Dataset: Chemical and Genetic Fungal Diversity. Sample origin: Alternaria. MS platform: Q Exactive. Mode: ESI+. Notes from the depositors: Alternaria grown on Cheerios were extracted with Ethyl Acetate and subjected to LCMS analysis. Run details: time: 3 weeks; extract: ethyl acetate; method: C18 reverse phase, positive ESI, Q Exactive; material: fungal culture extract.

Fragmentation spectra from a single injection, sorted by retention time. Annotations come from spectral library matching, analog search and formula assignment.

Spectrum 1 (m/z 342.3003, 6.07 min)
60.0447; 100 = C2H6NO+ | 88.0757; 95 = C4H10NO+ | 342.3001; 63 = C20H40NO3+ precursor | 298.2739; 37 = C18H36NO2+ loss of C2H4O | 280.2635; 35 = C18H34NO+ loss of C2H6O2 | 324.1227; 17 | 95.0855; 10 = C7H11+ | 81.0699; 9 = C6H9+ | 109.1012; 7 = C8H13+ | 67.0544; 6 = C5H7+ | 69.0700; 5 = C5H9+ | 278.0502; 5 | 324.2895; 5 = C20H38NO2+ loss of H2O | 299.1985; 5 | 299.2771; 4 | 83.0855; 4 = C6H11+ | 281.2671; 4 | 121.1011; 4 = C9H13+
Interpretation: Ion formula probably C20H40NO3+. Estimated probability 0.81.

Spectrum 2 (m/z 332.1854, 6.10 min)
160.0757; 100 = C10H10NO+ | 332.1862; 45 = C19H26NO4+ precursor | 149.0598; 43 = C9H9O2+ | 178.0863; 40 = C10H12NO2+ | 132.0809; 27 = C9H10N+ | 163.1481; 27 = C12H19+ | 188.0555; 24 | 216.1019; 21 = C13H14NO2+ | 177.0782; 19 = C10H11NO2+• | 304.1905; 17 = C18H26NO3+ loss of CO | 109.1012; 14 = C8H13+ | 132.0446; 12 = C8H6NO+ | 152.0343; 11 = C7H6NO3+ | 71.0492; 10 = C4H7O+ | 81.0699; 10 = C6H9+ | 107.0856; 9 = C8H11+ | 85.0285; 9 = C4H5O2+ | 135.1169; 8 = C10H15+
Interpretation: The ion is C19H26NO4+. Estimated probability 0.99.

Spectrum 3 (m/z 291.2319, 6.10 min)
291.2318; 100 = C19H31O2+ precursor | 217.1951; 66 = C16H25+ loss of C3H6O2 | 259.2057; 40 = C18H27O+ loss of CH4O | 93.0699; 29 = C7H9+ | 133.1012; 28 = C10H13+ | 147.1169; 24 = C11H15+ | 241.1951; 23 = C18H25+ loss of CH6O2 | 81.0699; 22 = C6H9+ | 121.1012; 21 = C9H13+ | 119.0856; 19 = C9H11+ | 175.1481; 19 = C13H19+ | 107.0856; 18 = C8H11+ | 105.0699; 18 = C8H9+ | 95.0855; 18 = C7H11+ | 161.1325; 17 = C12H17+ | 273.0759; 15 | 231.2106; 14 = C17H27+ loss of C2H4O2 | 175.1120; 14 = C12H15O+
Interpretation: The ion is C19H31O2+. Estimated probability 1.00.

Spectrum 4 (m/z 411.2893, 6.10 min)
269.1900; 100 = C19H25O+ | 85.0648; 60 = C5H9O+ | 113.0597; 39 = C6H9O2+ | 411.2892; 29 = C27H39O3+ precursor | 393.2787; 15 = C27H37O2+ loss of H2O | 270.1935; 14 | 251.1795; 13 = C19H23+ | 297.2212; 12 = C21H29O+ | 67.0544; 11 = C5H7+ | 159.1168; 10 = C12H15+ | 299.2367; 8 = C21H31O+ | 199.1482; 8 = C15H19+ | 145.1012; 7 = C11H13+ | 281.2262; 6 = C21H29+ | 353.2477; 5 = C24H33O2+ loss of C3H6O | 211.1480; 5 = C16H19+ | 95.0491; 4 = C6H7O+ | 57.0702; 4 = C4H9+
Interpretation: The ion is C27H39O3+. Estimated probability 1.00.

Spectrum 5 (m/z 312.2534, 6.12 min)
81.0699; 100 = C6H9+ | 277.2162; 94 = C18H29O2+ loss of H2O + NH3 | 67.0544; 91 = C5H7+ | 93.0699; 69 = C7H9+ | 123.1169; 69 = C9H15+ | 294.2791; 62 | 95.0855; 44 = C7H11+ | 86.0601; 43 | 107.0856; 38 = C8H11+ | 121.1012; 37 = C9H13+ | 147.1169; 34 = C11H15+ | 109.1012; 33 = C8H13+ | 217.1951; 32 = C16H25+ loss of C2H9NO3 | 133.1012; 28 = C10H13+ | 163.1482; 27 = C12H19+ | 79.0543; 26 = C6H7+ | 207.1381; 25 | 69.0700; 25 = C5H9+
Interpretation: The ion is C18H34NO3+. Estimated probability 0.98.

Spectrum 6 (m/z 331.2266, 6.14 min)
109.1012; 100 = C8H13+ | 331.2266; 75 = C21H31O3+ precursor | 313.2163; 71 = C21H29O2+ loss of H2O | 95.0492; 48 = C6H7O+ | 295.2050; 47 = C21H27O+ loss of 2 H2O | 141.0547; 47 = C7H9O3+ | 123.0441; 44 = C7H7O2+ | 135.1169; 42 = C10H15+ | 191.1795; 41 = C14H23+ | 189.1639; 39 = C14H21+ | 121.1012; 38 = C9H13+ | 95.0856; 37 = C7H11+ | 149.0598; 33 = C9H9O2+ | 107.0856; 32 = C8H11+ | 163.1481; 31 = C12H19+ | 81.0699; 30 = C6H9+ | 303.0648; 28 | 188.0554; 25
Interpretation: Ion C21H31O3+, likely [M+H]+ of C21H30O3; structure open. Class: Prenol lipids. Estimated probability 0.87.

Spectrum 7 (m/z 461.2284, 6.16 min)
178.0499; 100 = C9H8NO3+ | 196.0605; 66 = C9H10NO4+ | 152.0343; 65 = C7H6NO3+ | 152.0706; 59 = C8H10NO2+ | 163.1482; 45 = C12H19+ | 358.2011; 39 = C21H28NO4+ | 298.1799; 36 = C19H24NO2+ | 340.1906; 33 = C21H26NO3+ | 138.0551; 32 = C7H8NO2+ | 386.1944; 31 | 415.2230; 31 = C23H31N2O5+ loss of CH2O2 | 144.0656; 29 = C6H10NO3+ | 170.0812; 27 = C8H12NO3+ | 314.1750; 25 = C19H24NO3+ | 126.0550; 25 = C6H8NO2+ | 368.2223; 21 = C23H30NO3+ loss of CH3NO4 | 443.2182; 17 = C24H31N2O6+ loss of H2O | 369.2291; 17 = C23H31NO3+•
Interpretation: Ion formula probably C24H33N2O7+. Estimated probability 0.62.

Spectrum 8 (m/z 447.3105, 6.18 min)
269.1901; 100 = C19H25O+ | 429.2997; 78 = C27H41O4+ loss of H2O | 447.3107; 78 = C27H43O5+ precursor | 113.0597; 66 = C6H9O2+ | 85.0648; 61 = C5H9O+ | 411.2891; 32 = C27H39O3+ loss of 2 H2O | 392.0664; 24 | 299.2368; 24 = C21H31O+ | 393.2787; 20 = C27H37O2+ loss of 3 H2O | 251.1795; 17 | 281.2262; 15 = C21H29+ | 371.2578; 15 = C24H35O3+ loss of C3H8O2 | 267.1745; 14 | 430.3030; 13 | 67.0544; 13 = C5H7+ | 95.0492; 12 = C6H7O+ | 270.1937; 12 | 287.2009; 10 = C19H27O2+
Interpretation: The ion is C27H43O5+. Estimated probability 1.00.

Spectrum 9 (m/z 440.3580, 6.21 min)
59.0494; 100 = C3H7O+ | 173.1536; 31 = C10H21O2+ | 115.1118; 23 = C7H15O+ | 117.0910; 12 = C6H13O2+ | 57.0702; 11 = C4H9+ | 423.3326; 5 = C22H47O7+ loss of NH3 | 177.0883; 4 | 231.1953; 3 | 207.0990; 3
Interpretation: Ion C22H50NO7+, likely [M+NH4]+ of C22H46O7; structure open. Class: Organooxygen compounds. Estimated probability 0.97.
Candidates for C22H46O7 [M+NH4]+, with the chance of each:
- CCCCOCC(C)OCC(C)OCC(C)OCC(C)OCC(C)OCC(C)O 44%
- CCCCOC(C)COC(C)COC(C)COC(C)COC(C)COC(C)CO 14%
- CC(C)COC(C)COC(C)COC(C)COC(C)COC(C)COC(C)CO 5%
- something else 37%

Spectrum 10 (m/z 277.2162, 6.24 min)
277.2162; 100 = C18H29O2+ precursor | 93.0699; 27 = C7H9+ | 121.1012; 24 = C9H13+ | 81.0699; 22 = C6H9+ | 107.0855; 20 = C8H11+ | 135.1169; 19 = C10H15+ | 67.0544; 17 = C5H7+ | 217.1950; 16 = C16H25+ loss of C2H4O2 | 95.0855; 15 = C7H11+ | 147.1168; 15 = C11H15+ | 123.1169; 14 = C9H15+ | 149.1325; 14 = C11H17+ | 207.1380; 13 = C13H19O2+ loss of C5H10 | 133.1012; 12 = C10H13+ | 259.2056; 12 = C18H27O+ loss of H2O | 79.0542; 11 = C6H7+ | 109.1012; 11 = C8H13+ | 241.1951; 11 = C18H25+ loss of 2 H2O
Interpretation: The ion is C18H29O2+. Estimated probability 1.00.

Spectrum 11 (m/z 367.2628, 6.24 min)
367.2628; 100 = C25H35O2+ precursor | 349.2524; 35 = C25H33O+ loss of H2O | 213.1274; 18 = C15H17O+ | 95.0855; 10 = C7H11+ | 135.1168; 8 = C10H15+ | 107.0855; 7 = C8H11+ | 185.1324; 6 = C14H17+ | 350.2560; 6 | 109.1012; 6 = C8H13+ | 231.1379; 6 = C15H19O2+ | 81.0699; 6 = C6H9+ | 119.0855; 6 = C9H11+ | 163.1481; 6 = C12H19+ | 339.2682; 5 = C24H35O+ loss of CO | 149.1325; 5 = C11H17+ | 121.1012; 5 = C9H13+ | 321.2577; 4 = C24H33+ loss of CH2O2 | 93.0699; 4 = C7H9+
Interpretation: The ion is C25H35O2+. Class: Prenol lipids. Estimated probability 1.00.

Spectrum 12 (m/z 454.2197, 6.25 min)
454.2198; 100 = C24H33NNaO6+ precursor | 353.1720; 16 = C20H26NaO4+ | 313.2737; 15 | 175.1230; 14 | 309.1824; 6 = C19H26NaO2+ | 410.1922; 4 | 95.0855; 4 = C7H11+ | 392.2198; 3 = C23H31NNaO3+ loss of CH2O3 | 81.0699; 3 = C6H9+ | 96.0420; 3 = C3H7NNaO+ | 354.1755; 2 | 67.0544; 2 = C5H7+ | 176.1263; 2 | 436.2089; 2 = C24H31NNaO5+ loss of H2O | 109.1012; 2 = C8H13+ | 57.0702; 2 = C4H9+ | 71.0855; 2 = C5H11+ | 314.2766; 2
Interpretation: Ion C24H33NNaO6+, likely [M+Na]+ of C24H33NO6; structure open. Estimated probability 0.93.

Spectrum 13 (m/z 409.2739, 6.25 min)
349.2523; 100 = C25H33O+ loss of C2H4O2 | 321.2574; 24 = C24H33+ loss of C3H4O3 | 409.2727; 18 = C27H37O3+ precursor | 350.2557; 18 | 213.1274; 10 = C15H17O+ | 185.1325; 9 = C14H17+ | 322.2609; 4 | 135.1169; 4 | 255.1744; 4 | 267.1744; 4 | 95.0855; 3 | 367.2627; 3
Interpretation: The ion is C27H37O3+. Estimated probability 0.96.

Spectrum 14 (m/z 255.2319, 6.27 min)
57.0702; 100 = C4H9+ | 83.0856; 90 = C6H11+ | 69.0700; 82 = C5H9+ | 219.2110; 78 = C16H27+ loss of 2 H2O | 97.1013; 76 = C7H13+ | 71.0857; 74 = C5H11+ | 81.0700; 72 = C6H9+ | 95.0856; 59 = C7H11+ | 135.1170; 59 = C10H15+ | 149.1326; 55 | 121.1013; 50 = C9H13+ | 109.1012; 45 = C8H13+ | 85.1012; 43 = C6H13+ | 237.2214; 43 = C16H29O+ loss of H2O | 107.0856; 40 = C8H11+ | 163.1483; 38 | 97.0649; 37 = C6H9O+ | 55.0546; 35 = C4H7+
Interpretation: The ion is C16H31O2+. Estimated probability 1.00.

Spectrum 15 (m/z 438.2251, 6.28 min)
438.2268; 100 = C24H33NNaO5+ precursor | 394.1987; 11 = C22H29NNaO4+ loss of C2H4O | 269.1880; 7 = C17H26NaO+ | 210.0375; 7 = C7H9NNaO5+ | 86.0965; 4 = C5H12N+ | 337.1777; 4 = C20H26NaO3+ | 420.2143; 3 = C24H31NNaO4+ loss of H2O | 142.0477; 2 = C4H9NNaO3+ | 303.1201; 2 = C15H20NaO5+ | 395.2024; 2 | 410.2311; 1 = C23H33NNaO4+ loss of CO | 223.1447; 1 | 376.2250; 1 = C23H31NNaO2+ loss of CH2O3 | 81.0699; 1 = C6H9+ | 123.1169; 1 = C9H15+ | 366.2032; 1 = C21H29NNaO3+ loss of C3H4O2 | 95.0855; 1 = C7H11+ | 195.1501; 1
Interpretation: Ion C24H33NNaO5+, likely [M+Na]+ of C24H33NO5; structure open. Estimated probability 0.90.

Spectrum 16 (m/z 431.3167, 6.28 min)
271.2057; 100 = C19H27O+ | 253.1951; 46 = C19H25+ | 413.3048; 38 | 431.3147; 20 = C27H43O4+ precursor | 214.1074; 18 | 157.1012; 13 = C12H13+ | 272.2090; 12 | 412.2852; 11 | 121.1012; 10 = C9H13+ | 355.2626; 10 | 159.1168; 9 = C12H15+ | 147.1168; 8 = C11H15+ | 113.0597; 7 | 85.0648; 7 | 414.3084; 7 | 109.1012; 7 = C8H13+ | 107.0856; 6 = C8H11+ | 254.1986; 6
Interpretation: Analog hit: diosgenin | CC1CCC2(OC1)OC1CC3C4CC=C5CC(O)CCC5(C)C4CCC3(C)C1C2C | [M+H]+ | delta +15.9949 | +O. Formula C27H42O4, [M+H]+. The scaffold is a hypothesis.

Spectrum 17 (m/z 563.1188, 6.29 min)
257.0446; 100 = C14H9O5+ | 243.0652; 98 = C14H11O4+ | 273.0756; 81 = C15H13O5+ | 275.0553; 73 = C14H11O6+ | 191.0703; 67 = C11H11O3+ | 545.1037; 58 | 217.0496; 50 = C12H9O4+ | 544.1545; 38 | 527.0955; 37 = C29H19O10+ loss of 2 H2O | 473.1234; 37 = C27H21O8+ loss of C2H2O4 | 255.0652; 31 = C15H11O4+ | 219.0650; 30 = C12H11O4+ | 283.0585; 30 | 271.0592; 28 = C15H11O5+ | 246.0522; 25 = C13H10O5+• | 471.1069; 23 = C27H19O8+ loss of C2H4O4 | 489.1177; 21 = C27H21O9+ loss of C2H2O3 | 177.0887; 19
Interpretation: Ion C29H23O12+, likely [M+H]+ of C29H22O12; structure open. Estimated probability 0.96.

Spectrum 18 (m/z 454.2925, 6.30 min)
313.2737; 100 = C19H37O3+ | 314.2772; 13 | 57.0702; 12 = C4H9+ | 71.0856; 12 = C5H11+ | 95.0856; 11 = C7H11+ | 266.1114; 9 | 85.1012; 8 = C6H13+ | 81.0699; 7 = C6H9+ | 380.1832; 7 | 109.1013; 6 = C8H13+ | 83.0856; 6 = C6H11+ | 175.1233; 4 | 353.1722; 4 = C15H30O7P+ | 57.0338; 4 = C3H5O+ | 69.0700; 4 | 123.1169; 4 | 97.1012; 3 | 282.2793; 3
Interpretation: Fragments are those of a lysophosphatidylethanolamine. Mass fits LPE 16:0, C21H44NO7P, as [M+H]+. The spectrum gives chain length, not branching or attachment site.

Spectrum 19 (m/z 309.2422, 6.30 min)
81.0700; 100 = C6H9+ | 95.0856; 81 = C7H11+ | 93.0700; 80 = C7H9+ | 69.0700; 70 = C5H9+ | 133.1012; 68 = C10H13+ | 67.0544; 66 = C5H7+ | 217.1949; 64 = C16H25+ loss of C3H8O3 | 121.1012; 62 = C9H13+ | 119.0856; 62 = C9H11+ | 230.9825; 54 | 147.1168; 51 = C11H15+ | 105.0700; 49 = C8H9+ | 107.0856; 48 = C8H11+ | 286.0864; 46 | 212.9719; 45 | 83.0856; 44 = C6H11+ | 259.2058; 44 = C18H27O+ loss of CH6O2 | 226.9511; 42
Interpretation: The ion is C19H33O3+. Estimated probability 0.99.

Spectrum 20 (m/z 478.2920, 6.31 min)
337.2737; 100 = C21H37O3+ | 306.2791; 49 = C20H36NO+ | 438.2252; 30 | 62.0603; 21 = C2H8NO+ | 69.0700; 20 = C5H9+ | 437.1945; 18 | 81.0699; 17 = C6H9+ | 338.2769; 15 | 95.0856; 14 = C7H11+ | 67.0544; 12 = C5H7+ | 207.1003; 11 | 83.0855; 11 = C6H11+ | 177.0885; 10 | 109.1013; 9 = C8H13+ | 86.0964; 8 | 436.2099; 8 | 459.3114; 7 | 93.0700; 7 = C7H9+
Interpretation: Level 3: LPE 18:2 | C23H44NO7P | [M+H]+.

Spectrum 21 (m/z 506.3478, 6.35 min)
506.3477; 100 = C29H48NO6+ precursor | 236.1492; 81 = C10H22NO5+ | 488.3370; 17 = C29H46NO5+ loss of H2O | 331.1988; 14 | 58.0654; 9 = C3H8N+ | 144.1019; 7 = C7H14NO2+ | 161.1324; 5 = C12H17+ | 237.1526; 5 | 60.0810; 5 | 59.0732; 5 | 489.3399; 3 | 119.0856; 3 | 218.1386; 3 | 465.2984; 3 | 105.0699; 3
Interpretation: Lipid: LDGTS 19:5 (C29H47NO6, [M+H]+).

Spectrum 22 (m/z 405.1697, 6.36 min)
203.0703; 100 = C12H11O3+ | 405.1694; 48 = C25H25O5+ precursor | 337.1069; 25 = C20H17O5+ loss of C5H8 | 221.0807; 21 = C12H13O4+ | 229.0859; 14 = C14H13O3+ | 203.1058; 9 = C13H15O2+ | 204.0738; 8 | 319.0964; 6 = C20H15O4+ loss of C5H10O | 221.0464; 5 | 247.0962; 5 = C14H15O4+ | 338.1102; 3 | 309.1117; 3
Interpretation: The ion is C25H25O5+. Estimated probability 0.93.

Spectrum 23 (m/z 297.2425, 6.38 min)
95.0856; 100 = C7H11+ | 81.0699; 99 = C6H9+ | 279.2318; 60 = C18H31O2+ loss of H2O | 109.1012; 59 = C8H13+ | 67.0544; 39 = C5H7+ | 99.0805; 38 = C6H11O+ | 123.1169; 27 = C9H15+ | 83.0855; 16 = C6H11+ | 261.2213; 15 = C18H29O+ loss of 2 H2O | 57.0702; 15 = C4H9+ | 137.1326; 14 = C10H17+ | 121.1012; 14 = C9H13+ | 135.1169; 14 = C10H15+ | 69.0700; 14 = C5H9+ | 113.0961; 13 = C7H13O+ | 97.1012; 13 = C7H13+ | 107.0855; 12 = C8H11+ | 173.1325; 11
Interpretation: The ion is C18H33O3+. Estimated probability 1.00.

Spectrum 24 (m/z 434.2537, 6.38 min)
251.1795; 100 = C19H23+ | 398.2319; 53 = C24H32NO4+ loss of 2 H2O | 279.1743; 50 | 201.1637; 50 = C15H21+ | 434.2511; 31 = C24H36NO6+ precursor | 81.0699; 31 = C6H9+ | 253.1954; 30 = C19H25+ | 102.0549; 28 = C4H8NO2+ | 120.0656; 28 = C4H10NO3+ | 257.1900; 27 = C18H25O+ | 269.1900; 27 = C19H25O+ | 173.1326; 27 = C13H17+ | 105.0700; 25 = C8H9+ | 145.0999; 24 | 195.1171; 23 = C15H15+ | 297.1844; 22 = C20H25O2+ | 229.1951; 21 = C17H25+ | 185.0809; 21 = C9H13O4+
Interpretation: Ion formula probably C24H36NO6+. Estimated probability 0.63.

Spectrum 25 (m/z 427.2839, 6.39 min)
367.2630; 100 = C25H35O2+ loss of C2H4O2 | 349.2525; 82 = C25H33O+ loss of C2H6O3 | 427.2802; 41 = C27H39O4+ precursor | 213.1276; 24 | 95.0856; 23 = C7H11+ | 107.0856; 21 = C8H11+ | 368.2665; 17 | 81.0699; 16 = C6H9+ | 135.1169; 16 = C10H15+ | 109.1012; 15 = C8H13+ | 350.2557; 14 | 69.0700; 14 | 409.2678; 14 | 321.2577; 12 = C24H33+ | 121.1012; 12 = C9H13+ | 267.1747; 11 | 119.0856; 11 = C9H11+ | 161.1326; 11 = C12H17+
Interpretation: Level 3: related to the [M+H]+ ion of 1-Naphthalenepentanoic acid, decahydro-5-(methoxycarbonyl)-beta,5,8a-trimethyl-2-methylene-, C=C1CCC2C(C)(C(=O)OC)CCCC2(C)C1CCC(C)CC(=O)O, with +C6H4 (+76.0313 Da). So [M+H]+ of C27H38O4. The formula is firmer than the structure.

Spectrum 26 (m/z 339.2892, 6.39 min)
339.2893; 100 = C21H39O3+ precursor | 69.0700; 32 = C5H9+ | 83.0855; 30 = C6H11+ | 95.0856; 29 = C7H11+ | 81.0699; 24 = C6H9+ | 97.1012; 22 = C7H13+ | 67.0544; 15 = C5H7+ | 109.1012; 15 = C8H13+ | 121.1012; 15 = C9H13+ | 57.0702; 14 = C4H9+ | 55.0546; 14 = C4H7+ | 57.0338; 13 = C3H5O+ | 135.1169; 13 = C10H15+ | 265.2527; 10 = C18H33O+ loss of C3H6O2 | 71.0856; 9 = C5H11+ | 107.0856; 8 = C8H11+ | 93.0700; 8 = C7H9+ | 111.1169; 7 = C8H15+
Interpretation: The ion is C21H39O3+. Class: Glycerolipids. Estimated probability 1.00.

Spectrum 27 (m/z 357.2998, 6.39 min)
265.2527; 100 = C18H33O+ loss of C3H8O3 | 339.2892; 85 = C21H39O3+ loss of H2O | 247.2421; 83 = C18H31+ | 121.1012; 81 = C9H13+ | 135.1169; 75 = C10H15+ | 95.0856; 73 = C7H11+ | 83.0856; 60 = C6H11+ | 81.0699; 57 = C6H9+ | 69.0700; 50 = C5H9+ | 97.1012; 48 = C7H13+ | 109.1012; 47 = C8H13+ | 149.1326; 36 = C11H17+ | 67.0544; 33 = C5H7+ | 57.0702; 30 = C4H9+ | 107.0856; 28 = C8H11+ | 93.0699; 23 = C7H9+ | 71.0856; 23 = C5H11+ | 111.1169; 21 = C8H15+
Interpretation: Lipid MG 18:1 (C21H40O4, [M+H]+), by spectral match.

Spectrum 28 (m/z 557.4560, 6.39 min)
557.4561; 100 = C36H61O4+ precursor | 81.0699; 14 = C6H9+ | 95.0855; 14 = C7H11+ | 67.0544; 8 = C5H7+ | 69.0700; 8 = C5H9+ | 119.0856; 8 = C9H11+ | 109.1012; 7 = C8H13+ | 105.0700; 6 = C8H9+ | 83.0855; 6 = C6H11+ | 208.1332; 6 | 175.1481; 5 = C13H19+ | 539.4458; 5 = C36H59O3+ loss of H2O | 93.0699; 5 = C7H9+ | 133.1012; 5 = C10H13+ | 161.1324; 5 = C12H17+ | 131.0856; 4 = C10H11+ | 145.1012; 4 = C11H13+ | 107.0855; 4 = C8H11+
Interpretation: Precursor ion composition C36H61O4+; no structure assigned.

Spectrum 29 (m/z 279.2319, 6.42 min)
95.0856; 100 = C7H11+ | 81.0699; 97 = C6H9+ | 67.0544; 66 = C5H7+ | 279.2318; 61 = C18H31O2+ precursor | 109.1012; 53 = C8H13+ | 123.1168; 31 = C9H15+ | 137.1326; 18 = C10H17+ | 121.1012; 12 = C9H13+ | 135.1169; 11 = C10H15+ | 173.1326; 10 | 69.0700; 10 = C5H9+ | 93.0699; 10 = C7H9+ | 107.0855; 9 = C8H11+ | 151.1483; 9 = C11H19+ | 224.1281; 9 | 209.1536; 9 = C13H21O2+ loss of C5H10 | 195.1380; 9 = C12H19O2+ loss of C6H12 | 149.1324; 8 = C11H17+
Interpretation: The ion is C18H31O2+. Estimated probability 1.00.
